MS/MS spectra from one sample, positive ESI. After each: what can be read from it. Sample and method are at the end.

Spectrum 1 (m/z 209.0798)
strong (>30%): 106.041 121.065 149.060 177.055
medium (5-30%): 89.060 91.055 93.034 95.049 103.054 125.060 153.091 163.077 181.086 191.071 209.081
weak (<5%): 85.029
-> Main product ions: 177.055 C10H9O3+, 149.060 C9H9O2+, 121.065 C8H9O+. Level 3: related to the [M+H-H2O]+ ion of Vanylglycol, COc1cc(C(O)CO)ccc1O, with +C2H2O (+42.0106 Da). Ion formula C11H13O4+. The scaffold is a hypothesis. RT = 2.5 min

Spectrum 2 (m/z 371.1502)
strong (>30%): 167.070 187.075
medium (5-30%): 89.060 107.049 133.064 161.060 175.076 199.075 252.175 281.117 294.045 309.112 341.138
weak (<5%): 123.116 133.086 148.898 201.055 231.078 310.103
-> The ion is C21H23O6+. RT = 2.7 min

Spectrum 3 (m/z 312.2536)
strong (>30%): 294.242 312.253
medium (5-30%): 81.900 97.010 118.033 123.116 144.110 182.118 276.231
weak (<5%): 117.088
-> The ion is C18H34NO3+. RT = 3.8 min

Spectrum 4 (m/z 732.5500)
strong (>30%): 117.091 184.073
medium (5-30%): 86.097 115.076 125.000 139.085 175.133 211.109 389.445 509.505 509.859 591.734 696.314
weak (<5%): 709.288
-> Main product ions: 184.073 C5H15NO4P+, 117.091 C6H13O2+. phosphatidylcholine; PC 32:1; C40H78NO8P; [M+H]+. RT = 4.9 min

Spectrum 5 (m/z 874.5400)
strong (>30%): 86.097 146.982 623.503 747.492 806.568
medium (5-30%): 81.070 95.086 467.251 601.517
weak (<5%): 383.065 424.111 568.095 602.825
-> The ion is C43H82NNaO13P+. This ion alone may not settle the call. RT = 5.5 min

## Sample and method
Source: Zea mays
Mass spectrometer: Q-Exactive
Preparation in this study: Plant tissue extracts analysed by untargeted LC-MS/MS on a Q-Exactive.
Treatment: uninoculated control
Time: time point T3
Material: root
Study: Corn Time Laps II
